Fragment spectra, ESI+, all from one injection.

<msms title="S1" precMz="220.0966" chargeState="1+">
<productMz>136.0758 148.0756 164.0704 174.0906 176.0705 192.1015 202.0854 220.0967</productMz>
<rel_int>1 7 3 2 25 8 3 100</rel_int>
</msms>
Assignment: Ion formula C12H14NO3+; adduct and structure open. Confidence 1.00. It comes off at 6.2 min.
Annotated peaks: m/z 220.0967 C12H14NO3+ (precursor); m/z 202.0854 C12H12NO2+ loss of H2O; m/z 192.1015 C11H14NO2+ loss of CO; m/z 176.0705 C10H10NO2+ loss of C2H4O; m/z 174.0906 C11H12NO+ loss of CH2O2; m/z 164.0704 C9H10NO2+ loss of C3H4O; m/z 148.0756 C9H10NO+ loss of C3H4O2; m/z 136.0758 C8H10NO+ loss of C4H4O2

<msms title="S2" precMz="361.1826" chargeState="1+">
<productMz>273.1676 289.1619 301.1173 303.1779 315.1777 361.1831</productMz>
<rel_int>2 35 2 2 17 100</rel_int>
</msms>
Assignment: Likely formula C15H30O8 ([M+Na]+, ion C15H30NaO8+). Confidence 0.94. It comes off at 6.5 min.
Annotated peaks: m/z 361.1831 C15H30NaO8+ (precursor); m/z 315.1777 C14H28NaO6+ loss of CH2O2; m/z 303.1779 C13H28NaO6+ loss of C2H2O2; m/z 289.1619 C12H26NaO6+ loss of C3H4O2; m/z 273.1676 C12H26NaO5+ loss of C3H4O3
Structure candidates for C15H30O8 [M+Na]+, most likely first: CCOCCOCCOCCOCCOCCOCCC(=O)O 0.16; none of these 0.84

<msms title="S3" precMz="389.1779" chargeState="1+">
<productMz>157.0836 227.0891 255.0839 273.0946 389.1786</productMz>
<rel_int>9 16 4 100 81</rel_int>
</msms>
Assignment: Likely formula C16H30O9 ([M+Na]+, ion C16H30NaO9+). Confidence 0.99. It comes off at 6.9 min.
Annotated peaks: m/z 389.1786 C16H30NaO9+ (precursor); m/z 273.0946 C10H18NaO7+; m/z 255.0839 C10H16NaO6+; m/z 227.0891 C9H16NaO5+; m/z 157.0836 C6H14NaO3+
Structure candidates for C16H30O9 [M+Na]+, most likely first: CCOCCOCCOC(=O)CC(O)C(=O)OCCOCCOCC (in silico) 0.14; CCOCCOCCOC(=O)COCC(=O)OCCOCCOCC 0.04; none of these 0.82

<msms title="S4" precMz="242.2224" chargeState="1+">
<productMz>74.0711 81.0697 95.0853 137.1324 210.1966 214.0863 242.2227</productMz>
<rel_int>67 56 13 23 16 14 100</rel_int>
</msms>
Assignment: Likely formula C13H27N3O ([M+H]+, ion C13H28N3O+). Confidence 0.77. It comes off at 7.1 min.
Annotated peaks: m/z 242.2227 C13H28N3O+ (precursor); m/z 210.1966 C12H24N3+ loss of CH4O; m/z 137.1324 C10H17+; m/z 95.0853 C7H11+; m/z 81.0697 C6H9+

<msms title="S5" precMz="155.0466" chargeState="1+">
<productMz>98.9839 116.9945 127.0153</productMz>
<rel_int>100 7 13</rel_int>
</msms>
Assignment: Ion formula C4H12O4P+; adduct and structure open. May be an in-source fragment. Confidence 1.00. It comes off at 7.2 min.
Annotated peaks: m/z 127.0153 C2H8O4P+ loss of C2H4; m/z 98.9839 H4O4P+ loss of C4H8

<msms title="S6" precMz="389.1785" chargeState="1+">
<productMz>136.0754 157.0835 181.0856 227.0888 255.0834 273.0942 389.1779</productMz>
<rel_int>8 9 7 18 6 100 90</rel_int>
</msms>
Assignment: Likely formula C16H30O9 ([M+Na]+, ion C16H30NaO9+). Confidence 0.96. It comes off at 7.3 min.
Annotated peaks: m/z 389.1779 C16H30NaO9+ (precursor); m/z 273.0942 C10H18NaO7+; m/z 255.0834 C10H16NaO6+; m/z 227.0888 C9H16NaO5+; m/z 181.0856 C10H13O3+; m/z 157.0835 C6H14NaO3+
Structure candidates for C16H30O9 [M+Na]+, most likely first: CCOCCOCCOC(=O)CC(O)C(=O)OCCOCCOCC (in silico) 0.14; CCOCCOCCOC(=O)COCC(=O)OCCOCCOCC 0.04; none of these 0.82

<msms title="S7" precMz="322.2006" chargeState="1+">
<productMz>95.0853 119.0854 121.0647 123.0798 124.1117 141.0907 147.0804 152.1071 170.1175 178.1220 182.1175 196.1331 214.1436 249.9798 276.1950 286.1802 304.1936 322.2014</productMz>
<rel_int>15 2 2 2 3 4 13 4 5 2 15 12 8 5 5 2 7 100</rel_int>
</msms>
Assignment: Likely formula C18H27NO4 ([M+H]+, ion C18H28NO4+). Confidence 1.00. It comes off at 7.3 min.
Annotated peaks: m/z 322.2014 C18H28NO4+ (precursor); m/z 286.1802 C18H24NO2+ loss of 2 H2O; m/z 276.1950 C17H26NO2+ loss of CH2O2; m/z 214.1436 C11H20NO3+; m/z 196.1331 C11H18NO2+; m/z 182.1175 C10H16NO2+; m/z 178.1220 C11H16NO+; m/z 170.1175 C9H16NO2+; m/z 152.1071 C9H14NO+; m/z 147.0804 C10H11O+; m/z 141.0907 C8H13O2+; m/z 124.1117 C8H14N+; m/z 123.0798 C8H11O+; m/z 121.0647 C8H9O+; m/z 119.0854 C9H11+; m/z 95.0853 C7H11+

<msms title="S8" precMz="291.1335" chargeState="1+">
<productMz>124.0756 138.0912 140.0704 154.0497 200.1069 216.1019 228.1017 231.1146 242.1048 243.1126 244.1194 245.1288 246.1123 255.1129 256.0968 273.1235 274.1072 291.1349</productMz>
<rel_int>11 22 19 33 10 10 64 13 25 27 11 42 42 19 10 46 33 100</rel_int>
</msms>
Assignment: Likely formula C15H18N2O4 ([M+H]+, ion C15H19N2O4+). Confidence 0.81. It comes off at 7.4 min.
Annotated peaks: m/z 291.1349 C15H19N2O4+ (precursor); m/z 274.1072 C15H16NO4+ loss of NH3; m/z 273.1235 C15H17N2O3+ loss of H2O; m/z 256.0968 C15H14NO3+ loss of H2O + NH3; m/z 255.1129 C15H15N2O2+ loss of 2 H2O; m/z 246.1123 C14H16NO3+ loss of CH3NO; m/z 245.1288 C14H17N2O2+ loss of CH2O2; m/z 243.1126 C14H15N2O2+ loss of CH4O2; m/z 242.1048 C14H14N2O2+•; m/z 228.1017 C14H14NO2+ loss of CH5NO2; m/z 216.1019 C13H14NO2+ loss of C2H5NO2; m/z 200.1069 C13H14NO+ loss of C2H5NO3; m/z 154.0497 C7H8NO3+; m/z 140.0704 C7H10NO2+; m/z 138.0912 C8H12NO+; m/z 124.0756 C7H10NO+

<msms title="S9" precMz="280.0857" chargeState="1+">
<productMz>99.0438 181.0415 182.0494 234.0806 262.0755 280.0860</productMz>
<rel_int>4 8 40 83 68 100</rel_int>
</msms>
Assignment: Likely formula C11H13N5O2S ([M+H]+, ion C11H14N5O2S+). Confidence 0.99. It comes off at 7.4 min.
Annotated peaks: m/z 280.0860 C11H14N5O2S+ (precursor); m/z 262.0755 C11H12N5OS+ loss of H2O; m/z 234.0806 C10H12N5S+ loss of CH2O2; m/z 182.0494 C6H8N5S+ loss of C5H6O2; m/z 99.0438 C5H7O2+
Structure candidates for C11H13N5O2S [M+H]+, most likely first: CSc1nc(NCC=C(C)C(=O)O)c2[nH]cnc2n1 (in silico) 0.22; none of these 0.78

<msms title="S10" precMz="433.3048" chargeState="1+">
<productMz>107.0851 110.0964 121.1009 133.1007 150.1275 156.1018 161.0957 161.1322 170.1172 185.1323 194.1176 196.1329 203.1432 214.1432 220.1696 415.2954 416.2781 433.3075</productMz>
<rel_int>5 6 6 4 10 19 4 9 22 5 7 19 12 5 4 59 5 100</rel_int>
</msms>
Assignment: Ion formula C25H41N2O4+; adduct and structure open. Confidence 0.99. It comes off at 7.4 min.
Annotated peaks: m/z 433.3075 C25H41N2O4+ (precursor); m/z 416.2781 C25H38NO4+ loss of NH3; m/z 415.2954 C25H39N2O3+ loss of H2O; m/z 220.1696 C14H22NO+; m/z 214.1432 C11H20NO3+; m/z 203.1432 C14H19O+; m/z 196.1329 C11H18NO2+; m/z 194.1176 C11H16NO2+; m/z 185.1323 C14H17+; m/z 170.1172 C9H16NO2+; m/z 161.1322 C12H17+; m/z 161.0957 C11H13O+; m/z 156.1018 C8H14NO2+; m/z 150.1275 C10H16N+; m/z 133.1007 C10H13+; m/z 121.1009 C9H13+; m/z 110.0964 C7H12N+; m/z 107.0851 C8H11+

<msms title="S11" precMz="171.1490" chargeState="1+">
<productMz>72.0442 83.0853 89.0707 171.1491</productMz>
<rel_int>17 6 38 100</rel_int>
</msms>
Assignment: Likely formula C9H18N2O ([M+H]+, ion C9H19N2O+). Confidence 0.90. It comes off at 7.7 min.
Annotated peaks: m/z 171.1491 C9H19N2O+ (precursor); m/z 89.0707 C3H9N2O+ loss of C6H10; m/z 83.0853 C6H11+ loss of C3H8N2O; m/z 72.0442 C3H6NO+ loss of C6H13N
Structure candidates for C9H18N2O [M+H]+, most likely first: 3-Cyclohexyl-1,1-dimethylurea, CN(C)C(=O)NC1CCCCC1 0.28; none of these 0.72

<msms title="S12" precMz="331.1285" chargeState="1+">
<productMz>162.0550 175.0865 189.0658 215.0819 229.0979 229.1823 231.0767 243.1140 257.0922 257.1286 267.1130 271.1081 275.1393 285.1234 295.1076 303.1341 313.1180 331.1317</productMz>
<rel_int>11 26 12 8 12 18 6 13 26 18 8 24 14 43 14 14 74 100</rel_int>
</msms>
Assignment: Ion formula C17H19N2O5+; adduct and structure open. Confidence 0.99. It comes off at 7.8 min.
Annotated peaks: m/z 331.1317 C17H19N2O5+ (precursor); m/z 313.1180 C17H17N2O4+ loss of H2O; m/z 303.1341 C16H19N2O4+ loss of CO; m/z 295.1076 C17H15N2O3+ loss of 2 H2O; m/z 285.1234 C16H17N2O3+ loss of CH2O2; m/z 275.1393 C15H19N2O3+ loss of C2O2; m/z 271.1081 C15H15N2O3+ loss of C2H4O2; m/z 267.1130 C16H15N2O2+ loss of CH2O2 + H2O; m/z 257.1286 C15H17N2O2+ loss of C2H2O3; m/z 257.0922 C14H13N2O3+ loss of C3H6O2; m/z 231.0767 C12H11N2O3+; m/z 229.0979 C13H13N2O2+; m/z 215.0819 C12H11N2O2+; m/z 189.0658 C10H9N2O2+; m/z 175.0865 C10H11N2O+; m/z 162.0550 C9H8NO2+

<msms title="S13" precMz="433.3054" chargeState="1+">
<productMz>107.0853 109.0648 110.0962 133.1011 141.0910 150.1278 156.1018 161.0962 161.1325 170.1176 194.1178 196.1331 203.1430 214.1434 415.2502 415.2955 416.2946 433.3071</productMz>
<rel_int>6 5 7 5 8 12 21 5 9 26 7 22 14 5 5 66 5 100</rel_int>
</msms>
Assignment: Ion formula C25H41N2O4+; adduct and structure open. Confidence 0.99. It comes off at 7.8 min.
Annotated peaks: m/z 433.3071 C25H41N2O4+ (precursor); m/z 415.2955 C25H39N2O3+ loss of H2O; m/z 214.1434 C11H20NO3+; m/z 203.1430 C14H19O+; m/z 196.1331 C11H18NO2+; m/z 194.1178 C11H16NO2+; m/z 170.1176 C9H16NO2+; m/z 161.1325 C12H17+; m/z 161.0962 C11H13O+; m/z 156.1018 C8H14NO2+; m/z 150.1278 C10H16N+; m/z 141.0910 C8H13O2+; m/z 133.1011 C10H13+; m/z 110.0962 C7H12N+; m/z 109.0648 C7H9O+; m/z 107.0853 C8H11+

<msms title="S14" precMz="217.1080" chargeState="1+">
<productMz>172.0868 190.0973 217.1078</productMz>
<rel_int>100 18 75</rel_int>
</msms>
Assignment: Likely formula C11H12N4O ([M+H]+, ion C11H13N4O+). Confidence 0.95. It comes off at 7.9 min.
Annotated peaks: m/z 217.1078 C11H13N4O+ (precursor); m/z 190.0973 C10H12N3O+ loss of HCN; m/z 172.0868 C10H10N3+ loss of CH3NO

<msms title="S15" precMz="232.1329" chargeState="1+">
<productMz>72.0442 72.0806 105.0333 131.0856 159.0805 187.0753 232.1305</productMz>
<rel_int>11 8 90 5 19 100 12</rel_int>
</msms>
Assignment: Ion formula C14H18NO2+; adduct and structure open. Confidence 0.99. It comes off at 7.9 min.
Annotated peaks: m/z 232.1305 C14H18NO2+ (precursor); m/z 187.0753 C12H11O2+ loss of C2H7N; m/z 159.0805 C11H11O+ loss of C3H7NO; m/z 131.0856 C10H11+; m/z 105.0333 C7H5O+; m/z 72.0806 C4H10N+; m/z 72.0442 C3H6NO+

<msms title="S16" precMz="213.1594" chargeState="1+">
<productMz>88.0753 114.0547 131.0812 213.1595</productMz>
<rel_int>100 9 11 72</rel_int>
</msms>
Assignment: Likely formula C11H20N2O2 ([M+H]+, ion C11H21N2O2+). Likely class: Oxazinanes. Confidence 0.96. It comes off at 8.0 min.
Annotated peaks: m/z 213.1595 C11H21N2O2+ (precursor); m/z 131.0812 C5H11N2O2+ loss of C6H10; m/z 114.0547 C5H8NO2+ loss of C6H13N; m/z 88.0753 C4H10NO+
Structure candidates for C11H20N2O2 [M+H]+, most likely first: N-cyclohexylmorpholine-4-carboxamide, O=C(NC1CCCCC1)N1CCOCC1 0.43; none of these 0.57

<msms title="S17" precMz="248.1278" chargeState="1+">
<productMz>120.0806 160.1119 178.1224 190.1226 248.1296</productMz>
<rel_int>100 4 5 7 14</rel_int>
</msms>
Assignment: Likely formula C14H17NO3 ([M+H]+, ion C14H18NO3+). Confidence 0.89. It comes off at 8.2 min.
Annotated peaks: m/z 248.1296 C14H18NO3+ (precursor); m/z 190.1226 C12H16NO+ loss of C2H2O2; m/z 178.1224 C11H16NO+ loss of C3H2O2; m/z 160.1119 C11H14N+ loss of C3H4O3; m/z 120.0806 C8H10N+
Structure candidates for C14H17NO3 [M+H]+, most likely first: 2-(3-methylbut-2-enoylamino)-3-phenylpropanoic acid, CC(C)=CC(=O)NC(Cc1ccccc1)C(=O)O 0.20; none of these 0.80

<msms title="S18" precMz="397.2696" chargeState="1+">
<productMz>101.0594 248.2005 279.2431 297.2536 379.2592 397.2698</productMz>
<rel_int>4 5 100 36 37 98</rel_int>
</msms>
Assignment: Best ion formula, uncertain: C21H37N2O5+. Confidence 0.57. It comes off at 8.4 min.
Annotated peaks: m/z 397.2698 C21H37N2O5+ (precursor); m/z 379.2592 C21H35N2O4+ loss of H2O; m/z 297.2536 C17H33N2O2+; m/z 279.2431 C17H31N2O+; m/z 248.2005 C16H26NO+; m/z 101.0594 C5H9O2+

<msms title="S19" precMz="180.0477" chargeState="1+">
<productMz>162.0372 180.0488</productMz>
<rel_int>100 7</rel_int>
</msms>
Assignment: Ion formula C9H10NOS+; adduct and structure open. Confidence 1.00. It comes off at 8.5 min.
Annotated peaks: m/z 180.0488 C9H10NOS+ (precursor); m/z 162.0372 C9H8NS+ loss of H2O
Structure candidates for C9H9NOS [M+H]+, most likely first: 1-(1,3-benzothiazol-2-yl)ethanol, CC(O)c1nc2ccccc2s1 0.13; 2-oxo-N-phenylpropanethioamide, CC(=O)C(=S)Nc1ccccc1 0.03; none of these 0.84

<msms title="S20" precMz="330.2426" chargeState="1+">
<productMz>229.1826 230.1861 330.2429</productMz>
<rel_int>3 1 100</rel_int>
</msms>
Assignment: Ion formula C21H32NO2+; adduct and structure open. Confidence 0.94. It comes off at 8.5 min.
Annotated peaks: m/z 330.2429 C21H32NO2+ (precursor); m/z 229.1826 C16H23N+•

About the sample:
Source given for the study: environmental samples
Instrument: Q Exactive
Preparation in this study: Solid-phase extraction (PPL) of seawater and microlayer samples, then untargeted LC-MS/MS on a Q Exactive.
Extract: solid-phase extraction (PPL)
Setting: seaspray mesocosm
Material: total organic matter
Title: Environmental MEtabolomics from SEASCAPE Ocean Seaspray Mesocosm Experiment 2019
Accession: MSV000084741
